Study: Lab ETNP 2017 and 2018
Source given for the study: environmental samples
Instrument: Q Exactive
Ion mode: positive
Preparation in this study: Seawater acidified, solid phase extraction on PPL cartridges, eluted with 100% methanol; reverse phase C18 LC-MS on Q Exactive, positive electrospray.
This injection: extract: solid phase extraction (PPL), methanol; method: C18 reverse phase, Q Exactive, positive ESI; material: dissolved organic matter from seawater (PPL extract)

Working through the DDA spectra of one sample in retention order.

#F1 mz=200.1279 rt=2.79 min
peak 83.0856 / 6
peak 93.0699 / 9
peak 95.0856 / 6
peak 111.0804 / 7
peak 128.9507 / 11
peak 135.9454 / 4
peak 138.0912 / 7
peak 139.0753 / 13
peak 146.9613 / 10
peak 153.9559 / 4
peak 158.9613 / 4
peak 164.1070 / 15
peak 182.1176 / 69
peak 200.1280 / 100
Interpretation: Ion formula C10H18NO3+; adduct and structure open. Confidence 0.96.
Candidates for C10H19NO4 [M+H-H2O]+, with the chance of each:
- O=C(O)CCCCCCC(=O)NCCO (in silico), p=0.08
- NCCOC(=O)CCCCCCC(=O)O (in silico), p=0.03
- none of these, p=0.89
Annotated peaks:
- 83.0856: C6H11+
- 93.0699: C7H9+
- 95.0856: C7H11+
- 111.0804: C7H11O+ (loss of C3H7NO2)
- 138.0912: C8H12NO+ (loss of C2H6O2)
- 139.0753: C8H11O2+ (loss of C2H7NO)
- 164.1070: C10H14NO+ (loss of 2 H2O)
- 182.1176: C10H16NO2+ (loss of H2O)
- 200.1280: C10H18NO3+ precursor

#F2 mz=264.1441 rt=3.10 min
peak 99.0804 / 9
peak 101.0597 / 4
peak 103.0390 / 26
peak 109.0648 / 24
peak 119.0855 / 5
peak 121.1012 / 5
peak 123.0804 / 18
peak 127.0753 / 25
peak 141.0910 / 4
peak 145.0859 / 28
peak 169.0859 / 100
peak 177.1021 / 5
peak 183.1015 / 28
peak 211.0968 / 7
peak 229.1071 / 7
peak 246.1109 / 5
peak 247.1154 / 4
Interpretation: Ion formula C11H22NO6+; adduct and structure open. Confidence 0.99.
Annotated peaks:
- 99.0804: C6H11O+
- 101.0597: C5H9O2+
- 103.0390: C4H7O3+
- 109.0648: C7H9O+
- 119.0855: C9H11+
- 121.1012: C9H13+
- 123.0804: C8H11O+
- 127.0753: C7H11O2+
- 141.0910: C8H13O2+
- 145.0859: C7H13O3+
- 169.0859: C9H13O3+ (loss of C2H9NO3)
- 183.1015: C10H15O3+ (loss of CH7NO3)
- 211.0968: C11H15O4+ (loss of 2 H2O + NH3)
- 229.1071: C11H17O5+ (loss of H2O + NH3)

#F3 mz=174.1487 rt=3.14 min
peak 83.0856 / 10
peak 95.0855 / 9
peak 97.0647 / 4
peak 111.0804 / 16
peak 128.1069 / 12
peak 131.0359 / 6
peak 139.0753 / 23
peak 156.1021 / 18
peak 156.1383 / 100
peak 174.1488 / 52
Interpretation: C9H20NO2+; most likely C9H19NO2 as [M+H]+. No structure assigned. Confidence 0.96.
Annotated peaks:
- 83.0856: C6H11+ (loss of C3H9NO2)
- 95.0855: C7H11+ (loss of C2H9NO2)
- 97.0647: C6H9O+ (loss of C3H11NO)
- 111.0804: C7H11O+ (loss of C2H9NO)
- 128.1069: C7H14NO+ (loss of C2H6O)
- 156.1383: C9H18NO+ (loss of H2O)
- 174.1488: C9H20NO2+ precursor

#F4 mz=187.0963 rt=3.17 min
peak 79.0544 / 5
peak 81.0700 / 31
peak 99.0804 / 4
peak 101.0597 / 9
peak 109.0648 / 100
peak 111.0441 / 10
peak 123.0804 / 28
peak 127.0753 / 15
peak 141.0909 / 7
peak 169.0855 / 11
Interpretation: Ion formula C9H15O4+; adduct and structure open. Confidence 1.00.
Annotated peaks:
- 79.0544: C6H7+
- 81.0700: C6H9+
- 99.0804: C6H11O+ (loss of C3H4O3)
- 101.0597: C5H9O2+ (loss of C4H6O2)
- 109.0648: C7H9O+ (loss of C2H6O3)
- 111.0441: C6H7O2+ (loss of C3H8O2)
- 123.0804: C8H11O+ (loss of CH2O2 + H2O)
- 127.0753: C7H11O2+ (loss of C2H4O2)
- 141.0909: C8H13O2+ (loss of CH2O2)
- 169.0855: C9H13O3+ (loss of H2O)

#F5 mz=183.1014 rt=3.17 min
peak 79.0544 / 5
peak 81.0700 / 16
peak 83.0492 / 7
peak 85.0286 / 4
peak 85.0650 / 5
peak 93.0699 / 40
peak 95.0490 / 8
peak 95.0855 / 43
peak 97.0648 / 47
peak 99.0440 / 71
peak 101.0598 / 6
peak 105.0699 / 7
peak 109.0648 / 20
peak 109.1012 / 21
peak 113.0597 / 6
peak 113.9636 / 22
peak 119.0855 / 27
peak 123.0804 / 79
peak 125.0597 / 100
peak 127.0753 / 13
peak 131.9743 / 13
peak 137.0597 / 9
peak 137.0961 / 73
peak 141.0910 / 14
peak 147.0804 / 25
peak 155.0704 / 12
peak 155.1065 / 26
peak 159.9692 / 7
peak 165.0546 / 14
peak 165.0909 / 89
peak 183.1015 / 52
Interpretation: Ion formula C10H15O3+; adduct and structure open. Confidence 1.00.
Annotated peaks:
- 79.0544: C6H7+
- 81.0700: C6H9+
- 83.0492: C5H7O+
- 85.0286: C4H5O2+ (loss of C6H10O)
- 85.0650: C5H9O+ (loss of C5H6O2)
- 93.0699: C7H9+ (loss of C3H6O3)
- 95.0490: C6H7O+ (loss of C4H8O2)
- 95.0855: C7H11+ (loss of C3H4O3)
- 97.0648: C6H9O+ (loss of C4H6O2)
- 99.0440: C5H7O2+ (loss of C5H8O)
- 101.0598: C5H9O2+ (loss of C5H6O)
- 105.0699: C8H9+ (loss of C2H6O3)
- 109.0648: C7H9O+ (loss of C3H6O2)
- 109.1012: C8H13+ (loss of C2H2O3)
- 113.0597: C6H9O2+ (loss of C4H6O)
- 119.0855: C9H11+ (loss of CH2O2 + H2O)
- 123.0804: C8H11O+ (loss of C2H4O2)
- 125.0597: C7H9O2+ (loss of C3H6O)
- 127.0753: C7H11O2+ (loss of C3H4O)
- 137.0597: C8H9O2+ (loss of C2H6O)
- 137.0961: C9H13O+ (loss of CH2O2)
- 141.0910: C8H13O2+ (loss of C2H2O)
- 147.0804: C10H11O+ (loss of 2 H2O)
- 155.0704: C8H11O3+ (loss of C2H4)
- 155.1065: C9H15O2+ (loss of CO)
- 165.0909: C10H13O2+ (loss of H2O)
- 183.1015: C10H15O3+ precursor

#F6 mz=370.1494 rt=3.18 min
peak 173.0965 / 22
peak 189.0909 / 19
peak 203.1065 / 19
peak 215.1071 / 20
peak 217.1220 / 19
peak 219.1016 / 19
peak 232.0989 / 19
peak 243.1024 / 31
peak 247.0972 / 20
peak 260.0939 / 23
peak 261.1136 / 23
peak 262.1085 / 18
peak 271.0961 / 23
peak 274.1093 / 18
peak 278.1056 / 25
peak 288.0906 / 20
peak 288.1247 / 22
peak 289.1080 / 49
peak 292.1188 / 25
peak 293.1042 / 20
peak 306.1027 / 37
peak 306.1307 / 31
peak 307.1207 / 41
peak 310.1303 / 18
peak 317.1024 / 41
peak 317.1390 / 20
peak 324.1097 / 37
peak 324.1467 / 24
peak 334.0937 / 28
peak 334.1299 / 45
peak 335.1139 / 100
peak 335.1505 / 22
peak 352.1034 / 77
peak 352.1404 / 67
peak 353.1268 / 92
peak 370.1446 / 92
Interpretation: Unassigned.

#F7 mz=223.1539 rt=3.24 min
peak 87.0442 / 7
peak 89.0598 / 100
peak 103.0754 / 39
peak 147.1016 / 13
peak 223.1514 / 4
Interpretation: Ion formula C10H23O5+; adduct and structure open. Likely class: Organooxygen compounds. Confidence 1.00.
Annotated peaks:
- 87.0442: C4H7O2+
- 89.0598: C4H9O2+
- 103.0754: C5H11O2+
- 147.1016: C7H15O3+ (loss of C3H8O2)
- 223.1514: C10H23O5+ precursor

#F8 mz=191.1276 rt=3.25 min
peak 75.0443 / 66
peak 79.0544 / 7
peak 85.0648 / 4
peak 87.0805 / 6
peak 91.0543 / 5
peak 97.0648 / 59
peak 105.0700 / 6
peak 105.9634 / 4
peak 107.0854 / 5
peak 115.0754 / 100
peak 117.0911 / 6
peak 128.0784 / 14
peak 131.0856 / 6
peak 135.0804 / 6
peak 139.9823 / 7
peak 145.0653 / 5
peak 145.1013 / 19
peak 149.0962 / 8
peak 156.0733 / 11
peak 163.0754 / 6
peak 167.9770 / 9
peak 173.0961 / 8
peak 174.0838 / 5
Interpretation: Ion formula C9H19O4+; adduct and structure open. Confidence 1.00.
Annotated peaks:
- 75.0443: C3H7O2+
- 79.0544: C6H7+
- 85.0648: C5H9O+
- 87.0805: C5H11O+
- 91.0543: C7H7+
- 97.0648: C6H9O+ (loss of C3H10O3)
- 105.0700: C8H9+ (loss of CH10O4)
- 107.0854: C8H11+ (loss of CH8O4)
- 115.0754: C6H11O2+ (loss of C3H8O2)
- 117.0911: C6H13O2+ (loss of C3H6O2)

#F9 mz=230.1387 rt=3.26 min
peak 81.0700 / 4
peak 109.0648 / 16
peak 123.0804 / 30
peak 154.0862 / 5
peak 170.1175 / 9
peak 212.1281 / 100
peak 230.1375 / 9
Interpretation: Ion formula C11H20NO4+; adduct and structure open. Confidence 0.98.
Candidates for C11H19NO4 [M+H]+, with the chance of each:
- O=C(O)CC1(CC(=O)NCCO)CCCC1, p=0.28
- none of these, p=0.72
Annotated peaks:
- 81.0700: C6H9+
- 109.0648: C7H9O+
- 123.0804: C8H11O+
- 154.0862: C8H12NO2+ (loss of C3H8O2)
- 170.1175: C9H16NO2+ (loss of C2H4O2)
- 212.1281: C11H18NO3+ (loss of H2O)
- 230.1375: C11H20NO4+ precursor

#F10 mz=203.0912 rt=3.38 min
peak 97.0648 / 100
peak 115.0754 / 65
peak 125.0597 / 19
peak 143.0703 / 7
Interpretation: Ion formula C9H15O5+; adduct and structure open. Confidence 0.99.
Annotated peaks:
- 97.0648: C6H9O+
- 115.0754: C6H11O2+ (loss of C3H4O3)
- 125.0597: C7H9O2+ (loss of C2H6O3)
- 143.0703: C7H11O3+ (loss of C2H4O2)

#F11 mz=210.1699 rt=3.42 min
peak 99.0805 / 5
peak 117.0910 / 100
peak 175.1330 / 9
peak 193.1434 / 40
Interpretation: C9H24NO4+; most likely C9H20O4 as [M+NH4]+. No structure assigned. Likely class: Organooxygen compounds. Confidence 0.98.
Candidates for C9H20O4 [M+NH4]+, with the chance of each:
- 1-[2-(2-hydroxypropoxy)propoxy]propan-2-ol, CC(O)COCC(C)OCC(C)O, p=0.12
- 3-[3-(3-hydroxypropoxy)propoxy]propan-1-ol, OCCCOCCCOCCCO, p=0.08
- none of these, p=0.80
Annotated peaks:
- 99.0805: C6H11O+
- 117.0910: C6H13O2+ (loss of C3H11NO2)
- 175.1330: C9H19O3+ (loss of H2O + NH3)
- 193.1434: C9H21O4+ (loss of NH3)

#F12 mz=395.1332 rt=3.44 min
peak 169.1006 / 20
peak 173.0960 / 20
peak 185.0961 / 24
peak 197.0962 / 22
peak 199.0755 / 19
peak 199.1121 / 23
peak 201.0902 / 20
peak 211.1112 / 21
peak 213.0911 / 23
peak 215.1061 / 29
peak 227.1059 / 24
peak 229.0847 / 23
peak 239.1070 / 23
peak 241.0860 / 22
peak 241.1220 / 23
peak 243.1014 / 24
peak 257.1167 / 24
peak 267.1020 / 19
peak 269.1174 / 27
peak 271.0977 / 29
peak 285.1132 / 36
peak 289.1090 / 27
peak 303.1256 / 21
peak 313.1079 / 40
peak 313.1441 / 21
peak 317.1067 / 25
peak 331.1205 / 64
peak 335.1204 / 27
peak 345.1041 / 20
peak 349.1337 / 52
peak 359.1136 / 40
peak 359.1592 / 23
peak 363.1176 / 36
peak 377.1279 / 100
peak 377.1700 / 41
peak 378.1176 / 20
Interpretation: Not annotated.

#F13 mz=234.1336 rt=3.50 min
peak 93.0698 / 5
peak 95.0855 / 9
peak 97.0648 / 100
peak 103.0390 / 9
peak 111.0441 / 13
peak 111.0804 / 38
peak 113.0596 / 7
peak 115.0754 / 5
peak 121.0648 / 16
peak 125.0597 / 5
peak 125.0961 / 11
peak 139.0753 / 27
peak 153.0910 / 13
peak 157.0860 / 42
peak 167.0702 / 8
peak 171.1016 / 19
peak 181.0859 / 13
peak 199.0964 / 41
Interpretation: Ion formula C10H20NO5+; adduct and structure open. Confidence 1.00.
Annotated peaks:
- 93.0698: C7H9+
- 95.0855: C7H11+
- 97.0648: C6H9O+
- 103.0390: C4H7O3+
- 111.0441: C6H7O2+
- 111.0804: C7H11O+
- 113.0596: C6H9O2+
- 115.0754: C6H11O2+
- 121.0648: C8H9O+
- 125.0597: C7H9O2+
- 125.0961: C8H13O+
- 139.0753: C8H11O2+ (loss of C2H9NO3)
- 153.0910: C9H13O2+ (loss of CH7NO3)
- 157.0860: C8H13O3+ (loss of C2H7NO2)
- 167.0702: C9H11O3+ (loss of CH9NO2)
- 171.1016: C9H15O3+ (loss of CH5NO2)
- 181.0859: C10H13O3+ (loss of 2 H2O + NH3)
- 199.0964: C10H15O4+ (loss of H2O + NH3)

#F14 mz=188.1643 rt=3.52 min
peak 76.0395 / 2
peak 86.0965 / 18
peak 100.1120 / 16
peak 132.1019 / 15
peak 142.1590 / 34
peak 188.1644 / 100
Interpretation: C10H22NO2+; most likely C10H21NO2 as [M+H]+. No structure assigned. Likely class: Carboxylic acids and derivatives. Confidence 0.99.
Candidates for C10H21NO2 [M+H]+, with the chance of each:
- 2-(dibutylamino)acetic acid, CCCCN(CCCC)CC(=O)O, p=0.36
- none of these, p=0.64
Annotated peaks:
- 76.0395: C2H6NO2+
- 86.0965: C5H12N+
- 100.1120: C6H14N+ (loss of C4H8O2)
- 132.1019: C6H14NO2+ (loss of C4H8)
- 142.1590: C9H20N+ (loss of CH2O2)
- 188.1644: C10H22NO2+ precursor

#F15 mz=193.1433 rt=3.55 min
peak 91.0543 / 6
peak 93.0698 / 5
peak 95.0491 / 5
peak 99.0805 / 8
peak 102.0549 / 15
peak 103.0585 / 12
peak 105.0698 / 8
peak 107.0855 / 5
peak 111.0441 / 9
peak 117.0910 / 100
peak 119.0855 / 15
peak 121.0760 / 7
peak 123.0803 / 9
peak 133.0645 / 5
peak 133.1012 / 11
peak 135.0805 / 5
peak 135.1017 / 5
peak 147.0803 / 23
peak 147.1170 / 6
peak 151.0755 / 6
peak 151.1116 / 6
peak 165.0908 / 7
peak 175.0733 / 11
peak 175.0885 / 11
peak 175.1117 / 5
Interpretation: C9H21O4+; most likely C9H20O4 as [M+H]+. No structure assigned. Likely class: Organooxygen compounds. Confidence 0.96.
Annotated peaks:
- 91.0543: C7H7+
- 93.0698: C7H9+
- 95.0491: C6H7O+ (loss of C3H14O3)
- 99.0805: C6H11O+ (loss of C3H10O3)
- 105.0698: C8H9+ (loss of CH12O4)
- 107.0855: C8H11+ (loss of CH10O4)
- 117.0910: C6H13O2+ (loss of C3H8O2)
- 123.0803: C8H11O+ (loss of CH10O3)
- 135.1017: C6H15O3+ (loss of C3H6O)

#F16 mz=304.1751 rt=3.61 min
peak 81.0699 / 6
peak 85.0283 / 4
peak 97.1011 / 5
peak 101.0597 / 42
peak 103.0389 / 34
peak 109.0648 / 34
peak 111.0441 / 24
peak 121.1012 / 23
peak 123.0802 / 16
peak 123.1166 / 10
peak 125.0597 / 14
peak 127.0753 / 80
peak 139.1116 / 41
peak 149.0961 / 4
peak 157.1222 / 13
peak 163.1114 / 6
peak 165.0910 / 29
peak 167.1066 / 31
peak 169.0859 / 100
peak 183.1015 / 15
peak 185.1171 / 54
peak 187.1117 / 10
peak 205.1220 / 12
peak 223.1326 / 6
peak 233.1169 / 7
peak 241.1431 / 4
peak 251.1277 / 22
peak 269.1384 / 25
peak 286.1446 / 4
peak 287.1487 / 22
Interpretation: C14H26NO6+; most likely C14H22O6 as [M+NH4]+. No structure assigned. Confidence 0.99.
Annotated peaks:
- 81.0699: C6H9+
- 85.0283: C4H5O2+
- 97.1011: C7H13+
- 101.0597: C5H9O2+
- 103.0389: C4H7O3+
- 109.0648: C7H9O+
- 111.0441: C6H7O2+
- 121.1012: C9H13+
- 123.0802: C8H11O+
- 123.1166: C9H15+
- 125.0597: C7H9O2+
- 127.0753: C7H11O2+
- 139.1116: C9H15O+
- 149.0961: C10H13O+
- 157.1222: C9H17O2+
- 163.1114: C11H15O+
- 165.0910: C10H13O2+
- 167.1066: C10H15O2+
- 169.0859: C9H13O3+
- 183.1015: C10H15O3+
- 185.1171: C10H17O3+
- 187.1117: C13H15O+
- 205.1220: C13H17O2+ (loss of CH9NO4)
- 223.1326: C13H19O3+ (loss of CH7NO3)
- 233.1169: C14H17O3+ (loss of H9NO3)
- 241.1431: C13H21O4+ (loss of CH5NO2)
- 251.1277: C14H19O4+ (loss of 2 H2O + NH3)
- 269.1384: C14H21O5+ (loss of H2O + NH3)
- 287.1487: C14H23O6+ (loss of NH3)

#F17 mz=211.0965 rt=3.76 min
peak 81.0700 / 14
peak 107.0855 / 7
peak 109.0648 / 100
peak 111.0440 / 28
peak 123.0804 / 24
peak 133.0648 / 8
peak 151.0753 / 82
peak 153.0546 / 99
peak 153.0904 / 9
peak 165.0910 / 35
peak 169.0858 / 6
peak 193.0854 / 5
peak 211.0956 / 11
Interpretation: C11H15O4+; most likely C11H14O4 as [M+H]+. No structure assigned. Confidence 0.97.
Annotated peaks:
- 81.0700: C6H9+
- 107.0855: C8H11+
- 109.0648: C7H9O+
- 111.0440: C6H7O2+
- 123.0804: C8H11O+ (loss of C3H4O3)
- 133.0648: C9H9O+ (loss of C2H6O3)
- 151.0753: C9H11O2+ (loss of C2H4O2)
- 153.0546: C8H9O3+ (loss of C3H6O)
- 153.0904: C9H13O2+ (loss of C2H2O2)
- 165.0910: C10H13O2+ (loss of CH2O2)
- 169.0858: C9H13O3+ (loss of C2H2O)
- 193.0854: C11H13O3+ (loss of H2O)
- 211.0956: C11H15O4+ precursor

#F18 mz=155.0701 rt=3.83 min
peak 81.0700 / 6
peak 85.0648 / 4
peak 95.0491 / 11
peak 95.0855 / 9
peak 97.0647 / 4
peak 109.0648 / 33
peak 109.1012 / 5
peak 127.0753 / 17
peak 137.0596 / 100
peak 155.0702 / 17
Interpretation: Ion formula C8H11O3+; adduct and structure open. Confidence 0.99.
Annotated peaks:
- 81.0700: C6H9+ (loss of C2H2O3)
- 85.0648: C5H9O+ (loss of C3H2O2)
- 95.0491: C6H7O+ (loss of C2H4O2)
- 97.0647: C6H9O+ (loss of C2H2O2)
- 109.0648: C7H9O+ (loss of CH2O2)
- 127.0753: C7H11O2+ (loss of CO)
- 137.0596: C8H9O2+ (loss of H2O)
- 155.0702: C8H11O3+ precursor
